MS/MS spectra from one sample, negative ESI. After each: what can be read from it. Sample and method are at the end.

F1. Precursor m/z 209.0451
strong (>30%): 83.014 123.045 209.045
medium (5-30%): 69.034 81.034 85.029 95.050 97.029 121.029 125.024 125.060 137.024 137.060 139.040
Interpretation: The ion is C10H9O5-. Estimated probability 1.00.
Fragment ions: 209.045 = C10H9O5- precursor; 139.040 = C7H7O3-; 137.060 = C8H9O2-; 137.024 = C7H5O3-; 125.060 = C7H9O2-; 125.024 = C6H5O3-; 123.045 = C7H7O2-; 121.029 = C7H5O2-; 97.029 = C5H5O2-; 95.050 = C6H7O-; 85.029 = C4H5O2-; 83.014 = C4H3O2-; 81.034 = C5H5O-; 69.034 = C4H5O-

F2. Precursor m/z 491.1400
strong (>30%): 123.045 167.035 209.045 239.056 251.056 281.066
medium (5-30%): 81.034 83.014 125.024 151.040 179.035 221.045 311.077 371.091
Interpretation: The ion is C20H27O14-. Likely class: Organooxygen compounds. Estimated probability 1.00.
Fragment ions: 311.077 = C14H15O8-; 281.066 = C13H13O7-; 251.056 = C12H11O6-; 239.056 = C11H11O6-; 221.045 = C11H9O5-; 209.045 = C10H9O5-; 179.035 = C9H7O4-; 167.035 = C8H7O4-; 151.040 = C8H7O3-; 125.024 = C6H5O3-; 123.045 = C7H7O2-; 83.014 = C4H3O2-; 81.034 = C5H5O-

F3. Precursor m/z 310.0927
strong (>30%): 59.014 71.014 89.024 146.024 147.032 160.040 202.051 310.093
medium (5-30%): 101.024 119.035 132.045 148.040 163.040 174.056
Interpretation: Likely formula C14H17NO7 ([M-H]-, ion C14H16NO7-). Estimated probability 1.00.
Fragment ions: 310.093 = C14H16NO7- precursor; 202.051 = C11H8NO3-; 174.056 = C10H8NO2-; 163.040 = C9H7O3-; 160.040 = C9H6NO2-; 148.040 = C8H6NO2-; 147.032 = C8H5NO2-•; 132.045 = C8H6NO-; 119.035 = C4H7O4-; 101.024 = C4H5O3-; 89.024 = C3H5O3-; 71.014 = C3H3O2-; 59.014 = C2H3O2-

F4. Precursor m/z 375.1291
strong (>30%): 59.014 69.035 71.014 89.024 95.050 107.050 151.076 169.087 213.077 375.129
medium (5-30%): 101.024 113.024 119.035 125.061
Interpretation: Likely formula C16H24O10 ([M-H]-, ion C16H23O10-). Estimated probability 1.00.
Fragment ions: 375.129 = C16H23O10- precursor; 213.077 = C10H13O5-; 169.087 = C9H13O3-; 151.076 = C9H11O2-; 125.061 = C7H9O2-; 119.035 = C4H7O4-; 113.024 = C5H5O3-; 107.050 = C7H7O-; 101.024 = C4H5O3-; 95.050 = C6H7O-; 89.024 = C3H5O3-; 71.014 = C3H3O2-; 69.035 = C4H5O-; 59.014 = C2H3O2-
Candidates for C16H24O10 [M-H]-, with the chance of each: loganic acid, CC1C(O)CC2C(C(=O)O)=COC(OC3OC(CO)C(O)C(O)C3O)C21, p=0.30; Demethylsecologanol, C=CC1C(OC2OC(CO)C(O)C(O)C2O)OC=C(C(=O)O)C1CCO, p=0.09; Adoxosidic acid, O=C(O)C1=COC(OC2OC(CO)C(O)C(O)C2O)C2C(CO)CCC12, p=0.04; none of these, p=0.57

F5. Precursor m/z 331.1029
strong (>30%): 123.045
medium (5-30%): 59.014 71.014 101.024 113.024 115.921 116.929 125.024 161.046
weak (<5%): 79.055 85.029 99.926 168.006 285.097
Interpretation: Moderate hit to 2-(hydroxymethyl)-6-(3-hydroxy-5-methylphenoxy)oxane-3,4,5-triol, Cc1cc(O)cc(OC2OC(CO)C(O)C(O)C2O)c1; C13H18O7 as [M+HCOO]-. The formula is firmer than the structure.
Fragment ions: 285.097 = C13H17O7-; 161.046 = C6H9O5-; 125.024 = C6H5O3-; 123.045 = C7H7O2-; 113.024 = C5H5O3-; 101.024 = C4H5O3-; 85.029 = C4H5O2-; 71.014 = C3H3O2-; 59.014 = C2H3O2-

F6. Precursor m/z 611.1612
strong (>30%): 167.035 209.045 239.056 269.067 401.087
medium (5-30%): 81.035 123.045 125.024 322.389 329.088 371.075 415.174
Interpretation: Likely formula C27H32O16 ([M-H]-, ion C27H31O16-). Estimated probability 0.95.
Fragment ions: 415.174 = C23H27O7-; 401.087 = C20H17O9-; 269.067 = C12H13O7-; 239.056 = C11H11O6-; 209.045 = C10H9O5-; 167.035 = C8H7O4-; 125.024 = C6H5O3-; 123.045 = C7H7O2-; 81.035 = C5H5O-

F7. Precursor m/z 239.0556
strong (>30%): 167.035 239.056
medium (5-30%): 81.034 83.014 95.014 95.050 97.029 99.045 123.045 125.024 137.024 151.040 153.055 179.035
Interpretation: The ion is C11H11O6-. Estimated probability 1.00. Possibly an in-source product of F2.
Fragment ions: 239.056 = C11H11O6- precursor; 179.035 = C9H7O4-; 167.035 = C8H7O4-; 153.055 = C8H9O3-; 151.040 = C8H7O3-; 137.024 = C7H5O3-; 125.024 = C6H5O3-; 123.045 = C7H7O2-; 99.045 = C5H7O2-; 97.029 = C5H5O2-; 95.050 = C6H7O-; 95.014 = C5H3O2-; 83.014 = C4H3O2-; 81.034 = C5H5O-

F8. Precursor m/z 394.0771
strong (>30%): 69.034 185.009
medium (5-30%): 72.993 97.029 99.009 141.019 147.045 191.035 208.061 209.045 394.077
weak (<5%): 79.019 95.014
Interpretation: Ion C17H16NO10-; neutral C17H17NO10, RDBE 10; structure open.
Fragment ions: 394.077 = C17H16NO10- precursor; 209.045 = C10H9O5-; 208.061 = C10H10NO4-; 191.035 = C10H7O4-; 185.009 = C7H5O6-; 147.045 = C9H7O2-; 141.019 = C6H5O4-; 99.009 = C4H3O3-; 97.029 = C5H5O2-; 95.014 = C5H3O2-; 79.019 = C5H3O-; 72.993 = C2HO3-; 69.034 = C4H5O-

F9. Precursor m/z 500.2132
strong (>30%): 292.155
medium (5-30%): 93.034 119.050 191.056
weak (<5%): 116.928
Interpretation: Formula C22H30F3N5O5 ([M-H]-), rings plus double bonds: 9. No structure assigned.
Fragment ions: 119.050 = C8H7O-; 93.034 = C6H5O-

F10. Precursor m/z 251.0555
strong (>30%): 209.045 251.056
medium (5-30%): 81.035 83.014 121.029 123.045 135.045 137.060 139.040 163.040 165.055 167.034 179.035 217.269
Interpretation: The ion is C12H11O6-. Estimated probability 1.00.
Fragment ions: 251.056 = C12H11O6- precursor; 209.045 = C10H9O5-; 179.035 = C9H7O4-; 167.034 = C8H7O4-; 165.055 = C9H9O3-; 163.040 = C9H7O3-; 139.040 = C7H7O3-; 137.060 = C8H9O2-; 135.045 = C8H7O2-; 123.045 = C7H7O2-; 121.029 = C7H5O2-; 83.014 = C4H3O2-; 81.035 = C5H5O-

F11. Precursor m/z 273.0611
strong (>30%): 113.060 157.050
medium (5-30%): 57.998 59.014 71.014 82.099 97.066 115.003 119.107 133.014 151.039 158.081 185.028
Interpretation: Likely formula C11H14O8 ([M-H]-, ion C11H13O8-). Estimated probability 0.93.
Fragment ions: 157.050 = C7H9O4-; 151.039 = C8H7O3-; 133.014 = C4H5O5-; 115.003 = C4H3O4-; 113.060 = C6H9O2-; 97.066 = C6H9O-; 71.014 = C3H3O2-; 59.014 = C2H3O2-

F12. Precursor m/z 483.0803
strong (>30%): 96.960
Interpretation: Level 4: C17H23O14S-.
Fragment ions: 96.960 = HO4S-

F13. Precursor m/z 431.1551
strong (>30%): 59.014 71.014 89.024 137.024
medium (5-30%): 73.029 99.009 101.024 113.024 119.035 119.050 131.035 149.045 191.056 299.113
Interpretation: Likely formula C19H28O11 ([M-H]-, ion C19H27O11-). Estimated probability 0.89.
Fragment ions: 299.113 = C14H19O7-; 191.056 = C7H11O6-; 149.045 = C5H9O5-; 137.024 = C7H5O3-; 131.035 = C5H7O4-; 119.050 = C8H7O-; 119.035 = C4H7O4-; 113.024 = C5H5O3-; 101.024 = C4H5O3-; 99.009 = C4H3O3-; 89.024 = C3H5O3-; 73.029 = C3H5O2-; 71.014 = C3H3O2-; 59.014 = C2H3O2-

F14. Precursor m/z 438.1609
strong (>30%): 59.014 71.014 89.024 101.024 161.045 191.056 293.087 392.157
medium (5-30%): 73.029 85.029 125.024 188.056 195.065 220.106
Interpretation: [M+HCOO]- of C16H27NO10; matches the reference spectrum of C1(OC(C#N)C(C)C)OC(COC2OCC(O)(CO)C2O)C(O)C(O)C1O. A positional isomer or stereoisomer could give the same spectrum.
Fragment ions: 293.087 = C11H17O9-; 191.056 = C7H11O6-; 188.056 = C7H10NO5-; 161.045 = C6H9O5-; 125.024 = C6H5O3-; 101.024 = C4H5O3-; 89.024 = C3H5O3-; 85.029 = C4H5O2-; 73.029 = C3H5O2-; 71.014 = C3H3O2-; 59.014 = C2H3O2-

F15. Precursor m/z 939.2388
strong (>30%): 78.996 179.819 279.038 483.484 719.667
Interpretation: No confident match or formula.

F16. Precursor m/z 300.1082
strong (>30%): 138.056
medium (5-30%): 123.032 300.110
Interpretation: Likely formula C13H19NO7 ([M-H]-, ion C13H18NO7-). Estimated probability 0.99.
Fragment ions: 300.110 = C13H18NO7- precursor; 138.056 = C7H8NO2-
Candidates for C13H19NO7 [M-H]-, with the chance of each: CCC1=C(C)C(=O)N(C2OC(CO)C(O)C(O)C2O)C1=O, p=0.33; none of these, p=0.67

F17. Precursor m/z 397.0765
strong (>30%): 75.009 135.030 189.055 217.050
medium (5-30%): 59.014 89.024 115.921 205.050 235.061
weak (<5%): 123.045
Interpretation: Tentative composition C17H17O11-. This ion alone may not settle the call. Estimated probability 0.71.
Fragment ions: 235.061 = C12H11O5-; 217.050 = C12H9O4-; 205.050 = C11H9O4-; 189.055 = C11H9O3-; 135.030 = C4H7O5-; 123.045 = C7H7O2-; 89.024 = C3H5O3-; 75.009 = C2H3O3-; 59.014 = C2H3O2-

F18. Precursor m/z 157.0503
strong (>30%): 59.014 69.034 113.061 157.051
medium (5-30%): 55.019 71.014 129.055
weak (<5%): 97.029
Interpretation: The ion is C7H9O4-. Estimated probability 1.00.
Fragment ions: 157.051 = C7H9O4- precursor; 129.055 = C6H9O3-; 113.061 = C6H9O2-; 97.029 = C5H5O2-; 71.014 = C3H3O2-; 69.034 = C4H5O-; 59.014 = C2H3O2-; 55.019 = C3H3O-

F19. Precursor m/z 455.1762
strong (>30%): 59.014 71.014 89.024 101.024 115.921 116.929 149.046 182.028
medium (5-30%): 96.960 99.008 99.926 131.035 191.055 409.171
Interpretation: The ion is C18H31O13-. Estimated probability 1.00.
Fragment ions: 409.171 = C17H29O11-; 191.055 = C7H11O6-; 149.046 = C5H9O5-; 131.035 = C5H7O4-; 101.024 = C4H5O3-; 99.008 = C4H3O3-; 89.024 = C3H5O3-; 71.014 = C3H3O2-; 59.014 = C2H3O2-

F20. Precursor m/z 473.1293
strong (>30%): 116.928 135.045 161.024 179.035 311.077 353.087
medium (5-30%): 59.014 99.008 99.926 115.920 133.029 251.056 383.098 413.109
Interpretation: The ion is C20H25O13-. Estimated probability 1.00.
Fragment ions: 413.109 = C18H21O11-; 383.098 = C17H19O10-; 353.087 = C16H17O9-; 311.077 = C14H15O8-; 251.056 = C12H11O6-; 179.035 = C9H7O4-; 161.024 = C9H5O3-; 135.045 = C8H7O2-; 133.029 = C8H5O2-; 99.008 = C4H3O3-; 59.014 = C2H3O2-

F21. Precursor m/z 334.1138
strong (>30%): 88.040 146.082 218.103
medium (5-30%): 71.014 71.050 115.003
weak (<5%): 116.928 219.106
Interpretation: Likely formula C13H21NO9 ([M-H]-, ion C13H20NO9-). Estimated probability 0.99.
Fragment ions: 218.103 = C9H16NO5-; 146.082 = C6H12NO3-; 115.003 = C4H3O4-; 88.040 = C3H6NO2-; 71.050 = C4H7O-; 71.014 = C3H3O2-
Candidates for C13H21NO9 [M-H]-, with the chance of each: CC(C)(CO)C(O)C(=O)NCCC(=O)OC(CC(=O)O)C(=O)O (in silico), p=0.17; none of these, p=0.83

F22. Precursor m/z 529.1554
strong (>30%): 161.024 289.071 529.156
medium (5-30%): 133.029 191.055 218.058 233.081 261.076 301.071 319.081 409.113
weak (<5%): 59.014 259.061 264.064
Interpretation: The ion is C23H29O14-. Estimated probability 0.90.
Fragment ions: 529.156 = C23H29O14- precursor; 409.113 = C19H21O10-; 319.081 = C16H15O7-; 301.071 = C16H13O6-; 289.071 = C15H13O6-; 261.076 = C14H13O5-; 259.061 = C14H11O5-; 233.081 = C13H13O4-; 218.058 = C12H10O4-•; 191.055 = C7H11O6-; 161.024 = C9H5O3-; 133.029 = C8H5O2-; 59.014 = C2H3O2-

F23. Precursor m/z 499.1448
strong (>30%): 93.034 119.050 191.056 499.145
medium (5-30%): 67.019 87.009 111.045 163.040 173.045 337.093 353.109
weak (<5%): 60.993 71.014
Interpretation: Likely formula C22H28O13 ([M-H]-, ion C22H27O13-). Estimated probability 1.00.
Fragment ions: 499.145 = C22H27O13- precursor; 353.109 = C13H21O11-; 337.093 = C16H17O8-; 191.056 = C7H11O6-; 173.045 = C7H9O5-; 163.040 = C9H7O3-; 119.050 = C8H7O-; 111.045 = C6H7O2-; 93.034 = C6H5O-; 87.009 = C3H3O3-; 71.014 = C3H3O2-; 67.019 = C4H3O-; 60.993 = CHO3-

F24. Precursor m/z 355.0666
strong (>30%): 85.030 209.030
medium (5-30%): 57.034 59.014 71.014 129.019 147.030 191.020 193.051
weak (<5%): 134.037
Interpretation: Formula C15H16O10, ion [M-H]-. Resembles Coumaroyl + C6H9O8 (O=C(C=Cc1ccc(O)cc1)OC(C(=O)O)C(O)C(O)C(O)C(=O)O) but not peak for peak; possibly an isomer.
Fragment ions: 209.030 = C6H9O8-; 191.020 = C6H7O7-; 147.030 = C5H7O5-; 85.030 = C4H5O2-; 71.014 = C3H3O2-; 59.014 = C2H3O2-

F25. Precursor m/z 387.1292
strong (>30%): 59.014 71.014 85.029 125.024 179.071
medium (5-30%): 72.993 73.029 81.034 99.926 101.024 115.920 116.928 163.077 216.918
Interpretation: The ion is C17H23O10-. Estimated probability 0.99.
Fragment ions: 179.071 = C10H11O3-; 163.077 = C10H11O2-; 125.024 = C6H5O3-; 101.024 = C4H5O3-; 85.029 = C4H5O2-; 81.034 = C5H5O-; 73.029 = C3H5O2-; 72.993 = C2HO3-; 71.014 = C3H3O2-; 59.014 = C2H3O2-

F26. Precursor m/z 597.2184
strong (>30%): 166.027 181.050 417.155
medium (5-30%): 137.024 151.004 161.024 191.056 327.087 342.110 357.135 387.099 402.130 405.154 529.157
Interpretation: Likely formula C28H38O14 ([M-H]-, ion C28H37O14-). Likely class: Lignan glycosides. Estimated probability 0.95.
Fragment ions: 417.155 = C22H25O8-; 405.154 = C21H25O8-; 357.135 = C20H21O6-; 327.087 = C18H15O6-; 191.056 = C7H11O6-; 181.050 = C9H9O4-; 166.027 = C8H6O4-•; 161.024 = C9H5O3-; 137.024 = C7H5O3-

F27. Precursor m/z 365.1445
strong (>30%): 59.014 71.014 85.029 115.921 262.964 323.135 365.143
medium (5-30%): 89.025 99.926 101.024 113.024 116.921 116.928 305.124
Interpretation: The ion is C15H25O10-. Estimated probability 0.91.
Fragment ions: 365.143 = C15H25O10- precursor; 323.135 = C13H23O9-; 305.124 = C13H21O8-; 113.024 = C5H5O3-; 101.024 = C4H5O3-; 89.025 = C3H5O3-; 85.029 = C4H5O2-; 71.014 = C3H3O2-; 59.014 = C2H3O2-

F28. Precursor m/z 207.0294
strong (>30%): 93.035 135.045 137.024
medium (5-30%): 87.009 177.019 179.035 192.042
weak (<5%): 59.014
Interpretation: The ion is C10H7O5-. May be an in-source fragment. Estimated probability 1.00.
Fragment ions: 179.035 = C9H7O4-; 177.019 = C9H5O4-; 137.024 = C7H5O3-; 135.045 = C8H7O2-; 93.035 = C6H5O-; 87.009 = C3H3O3-; 59.014 = C2H3O2-

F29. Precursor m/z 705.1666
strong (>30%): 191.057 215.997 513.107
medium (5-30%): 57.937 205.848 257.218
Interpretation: Formula C28H33F3N4O12S ([M-H]-), rings plus double bonds: 13. No structure assigned.
Fragment ions: 215.997 = C7H6NO5S-

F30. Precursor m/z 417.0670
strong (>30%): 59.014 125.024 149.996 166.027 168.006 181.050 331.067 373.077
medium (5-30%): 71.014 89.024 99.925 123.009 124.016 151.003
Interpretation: Likely formula C16H18O13 ([M-H]-, ion C16H17O13-). Estimated probability 0.94.
Fragment ions: 373.077 = C15H17O11-; 331.067 = C13H15O10-; 181.050 = C9H9O4-; 168.006 = C7H4O5-•; 166.027 = C8H6O4-•; 125.024 = C6H5O3-; 124.016 = C6H4O3-•; 89.024 = C3H5O3-; 71.014 = C3H3O2-; 59.014 = C2H3O2-

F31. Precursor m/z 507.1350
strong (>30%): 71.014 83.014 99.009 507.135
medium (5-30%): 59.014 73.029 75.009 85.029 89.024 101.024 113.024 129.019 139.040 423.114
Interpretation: Tentative composition C20H27O15-. Estimated probability 0.90.
Fragment ions: 507.135 = C20H27O15- precursor; 423.114 = C16H23O13-; 139.040 = C7H7O3-; 129.019 = C5H5O4-; 113.024 = C5H5O3-; 101.024 = C4H5O3-; 99.009 = C4H3O3-; 89.024 = C3H5O3-; 85.029 = C4H5O2-; 83.014 = C4H3O2-; 75.009 = C2H3O3-; 73.029 = C3H5O2-; 71.014 = C3H3O2-; 59.014 = C2H3O2-

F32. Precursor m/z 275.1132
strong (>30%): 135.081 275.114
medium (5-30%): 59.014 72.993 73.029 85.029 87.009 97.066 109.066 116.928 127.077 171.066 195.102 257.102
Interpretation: Likely formula C12H20O7 ([M-H]-, ion C12H19O7-). Estimated probability 0.98.
Fragment ions: 275.114 = C12H19O7- precursor; 257.102 = C12H17O6-; 195.102 = C11H15O3-; 171.066 = C8H11O4-; 135.081 = C9H11O-; 127.077 = C7H11O2-; 109.066 = C7H9O-; 97.066 = C6H9O-; 87.009 = C3H3O3-; 85.029 = C4H5O2-; 73.029 = C3H5O2-; 72.993 = C2HO3-; 59.014 = C2H3O2-

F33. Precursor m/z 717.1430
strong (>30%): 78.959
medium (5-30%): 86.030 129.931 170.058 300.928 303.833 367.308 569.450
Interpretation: Not annotated.
